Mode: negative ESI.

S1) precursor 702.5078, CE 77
- high, >50%: 267.233 [C17H31O2-]
- mid, 10-50%: 78.959 [O3P-], 255.233 [C16H31O2-]
- low, <10%: 140.012 [C2H7NO4P-], 196.038, 281.249, 452.279
Interpretation: Head-group and chain ions give phosphatidylethanolamine: PE 16:0_17:1, C38H74NO8P, [M-H]-. It comes off at 3.9 min.

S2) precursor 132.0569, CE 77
- high, >50%: 67.030 [C3H3N2- (loss of C4H3N)], 91.030 [C5H3N2- (loss of C2H3N)], 132.057 [C7H6N3- precursor]
- mid, 10-50%: 81.046, 85.079, 105.046 [C6H5N2- (loss of HCN)]
Interpretation: C7H6N3-; most likely C7H7N3 as [M-H]-. No structure assigned. It comes off at 3.9 min.
Structure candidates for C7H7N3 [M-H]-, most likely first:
- imidazo[1,2-a]pyridin-5-amine, Nc1cccc2nccn12 (0.09)
- 1-(1H-pyrrol-2-yl)imidazole, c1c[nH]c(-n2ccnc2)c1 (0.08)
- 1-(1H-pyrrol-3-yl)imidazole, c1cn(-c2cc[nH]c2)cn1 (0.03)
- something else (0.80)

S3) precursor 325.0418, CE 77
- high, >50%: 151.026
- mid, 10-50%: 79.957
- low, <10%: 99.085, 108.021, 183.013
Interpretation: Unassigned. It comes off at 3.8 min.

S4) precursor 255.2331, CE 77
- high, >50%: 255.233 [C16H31O2- precursor]
- low, <10%: 183.139 [C11H19O2- (loss of C5H12)], 237.223 [C16H29O- (loss of H2O)], 251.877
Interpretation: Ion formula C16H31O2-; adduct and structure open. Possibly formed in the source. It comes off at 3.8 min.

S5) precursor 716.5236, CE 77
- high, >50%: 281.249 [C18H33O2-]
- mid, 10-50%: 78.959 [O3P-], 255.233 [C16H31O2-]
- low, <10%: 88.102, 140.012 [C2H7NO4P-], 196.039, 253.217 [C16H29O2-], 254.220, 255.267, 267.233 [C17H31O2-], 283.262, 452.280
Interpretation: phosphatidylethanolamine; PE 16:0_18:1; C39H76NO8P; [M-H]-. Chain lengths come from the fragments; sn-positions and double-bond positions are open. It comes off at 3.8 min.

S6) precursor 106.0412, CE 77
- high, >50%: 106.041 [C5H4N3- precursor]
- mid, 10-50%: 41.015
- low, <10%: 42.910, 64.019 [C4H2N- (loss of CH2N2)], 65.015 [C3HN2- (loss of C2H3N)]
Interpretation: C5H4N3-; most likely C5H5N3 as [M-H]-. No structure assigned. It comes off at 3.8 min.
Structure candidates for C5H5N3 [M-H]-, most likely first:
- 5-ethynyl-1H-imidazol-2-amine, C#Cc1cnc(N)[nH]1 (0.11)
- CC(CC#N)=NC#N (in silico) (0.04)
- something else (0.85)

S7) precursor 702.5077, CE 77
- high, >50%: 267.233 [C17H31O2-]
- mid, 10-50%: 78.959 [O3P-], 255.233 [C16H31O2-]
- low, <10%: 140.012 [C2H7NO4P-], 196.038, 253.218, 281.249, 452.279
Interpretation: Fragments are those of a phosphatidylethanolamine. Mass fits PE 16:0_17:1, C38H74NO8P, as [M-H]-. It comes off at 3.8 min.

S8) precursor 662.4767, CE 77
- high, >50%: 227.202 [C14H27O2-]
- mid, 10-50%: 78.959 [O3P-], 255.233 [C16H31O2-]
- low, <10%: 140.012 [C2H7NO4P-], 151.813, 196.038, 227.179
Interpretation: phosphatidylethanolamine; PE 14:0_16:0; C35H70NO8P; [M-H]-. It comes off at 3.8 min.

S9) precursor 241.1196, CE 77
- high, >50%: 197.130 [C10H17N2O2- (loss of CO2)], 241.119 [C11H17N2O4- precursor]
- mid, 10-50%: 82.030 [C4H4NO- (loss of C7H13NO3)], 112.040 [C5H6NO2- (loss of C6H11NO2)], 141.103 [C7H13N2O- (loss of C4H4O3)]
- low, <10%: 59.014 [C2H3O2- (loss of C9H14N2O2)], 70.030 [C3H4NO- (loss of C8H13NO3)], 84.046 [C4H6NO- (loss of C7H11NO3)], 114.093, 126.092, 127.051 [C5H7N2O2- (loss of C6H10O2)], 130.087 [C6H12NO2- (loss of C5H5NO2)], 168.093, 169.056, 169.135, 197.107
Interpretation: C11H17N2O4-; most likely C11H18N2O4 as [M-H]-. No structure assigned. It comes off at 3.9 min.
Structure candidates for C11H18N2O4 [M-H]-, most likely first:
- Pyroglutamylleucine, CC(C)CC(NC(=O)C1CCC(=O)N1)C(=O)O (0.41)
- PyroglutamylIsoleucine, CCC(C)C(NC(=O)C1CCC(=O)N1)C(=O)O (0.28)
- 2-[(5-oxopyrrolidine-2-carbonyl)amino]hexanoic acid, CCCCC(NC(=O)C1CCC(=O)N1)C(=O)O (0.05)
- something else (0.26)

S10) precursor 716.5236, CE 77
- high, >50%: 281.249 [C18H33O2-]
- mid, 10-50%: 78.959 [O3P-], 255.233 [C16H31O2-]
- low, <10%: 140.012 [C2H7NO4P-], 196.038, 253.218, 254.220, 255.267, 267.235, 269.248, 452.281
Interpretation: phosphatidylethanolamine; PE 16:0_18:1; C39H76NO8P; [M-H]-. Chain lengths come from the fragments; sn-positions and double-bond positions are open. It comes off at 3.9 min.

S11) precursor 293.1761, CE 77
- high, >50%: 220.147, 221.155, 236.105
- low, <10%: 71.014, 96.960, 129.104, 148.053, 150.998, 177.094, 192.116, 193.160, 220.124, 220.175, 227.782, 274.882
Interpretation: Unassigned. It comes off at 3.8 min.

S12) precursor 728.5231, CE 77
- high, >50%: 267.233 [C17H31O2-]
- mid, 10-50%: 78.959 [O3P-], 281.249 [C18H33O2-]
- low, <10%: 140.013 [C2H7NO4P-], 196.039, 253.217 [C16H29O2-], 267.196, 295.263, 358.955
Interpretation: Lipid: PE 17:1_18:1 (C40H76NO8P, [M-H]-). It comes off at 3.8 min.

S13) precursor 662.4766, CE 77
- high, >50%: 227.202 [C14H27O2-]
- mid, 10-50%: 78.959 [O3P-], 255.233 [C16H31O2-]
- low, <10%: 80.112, 101.095, 140.012 [C2H7NO4P-], 196.038, 199.919, 241.218
Interpretation: Lipid: PE 14:0_16:0 (C35H70NO8P, [M-H]-). It comes off at 3.9 min.

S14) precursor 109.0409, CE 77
- high, >50%: 67.030 [C3H3N2- (loss of C2H2O)], 109.041 [C5H5N2O- precursor]
- mid, 10-50%: 51.059, 82.030 [C4H4NO- (loss of HCN)]
Interpretation: C5H5N2O-; most likely C5H6N2O as [M-H]-. No structure assigned. It comes off at 3.9 min.
Structure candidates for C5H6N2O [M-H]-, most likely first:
- 1-Acetylimidazole, CC(=O)n1ccnc1 (0.34)
- N-(1-cyanoethenyl)acetamide, C=C(C#N)NC(C)=O (0.06)
- N-[(Z)-2-cyanoethenyl]acetamide, CC(=O)NC=CC#N (0.05)
- something else (0.55)

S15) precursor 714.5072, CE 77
- high, >50%: 253.217 [C16H29O2-]
- mid, 10-50%: 78.959 [O3P-], 267.233 [C17H31O2-], 281.249 [C18H33O2-]
- low, <10%: 140.012 [C2H7NO4P-], 155.907, 196.038 [C5H11NO5P-], 208.151, 253.189, 255.234, 279.233, 367.688, 670.779
Interpretation: PE 34:2, C39H74NO8P, [M-H]-; phosphatidylethanolamine by its class-specific fragments. It comes off at 3.8 min.

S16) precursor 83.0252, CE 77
- high, >50%: 83.025 [C3H3N2O- precursor]
- mid, 10-50%: 41.015
- low, <10%: 40.007, 62.065, 68.002 [C2N2O-•]
Interpretation: C3H3N2O-; most likely C3H4N2O as [M-H]-. No structure assigned. It comes off at 3.8 min.
Structure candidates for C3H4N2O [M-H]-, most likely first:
- N-cyanoacetamide, CC(=O)NC#N (0.43)
- something else (0.57)

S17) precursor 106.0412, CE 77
- high, >50%: 106.041 [C5H4N3- precursor]
- mid, 10-50%: 41.015
- low, <10%: 64.019 [C4H2N- (loss of CH2N2)], 65.015 [C3HN2- (loss of C2H3N)], 69.025
Interpretation: C5H4N3-; most likely C5H5N3 as [M-H]-. No structure assigned. It comes off at 3.9 min.
Structure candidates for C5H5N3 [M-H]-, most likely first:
- 5-ethynyl-1H-imidazol-2-amine, C#Cc1cnc(N)[nH]1 (0.11)
- CC(CC#N)=NC#N (in silico) (0.04)
- something else (0.85)

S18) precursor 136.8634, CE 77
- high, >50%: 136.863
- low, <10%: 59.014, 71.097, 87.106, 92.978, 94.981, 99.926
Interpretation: Unknown. It comes off at 3.9 min.

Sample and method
Source: Escherichia coli
Instrument: Thermo Orbitrap Exploris 240
Time: 4 h
Material: bacterial cell pellet
Strain: clinical isolate
Dose: 4x MIC
Project: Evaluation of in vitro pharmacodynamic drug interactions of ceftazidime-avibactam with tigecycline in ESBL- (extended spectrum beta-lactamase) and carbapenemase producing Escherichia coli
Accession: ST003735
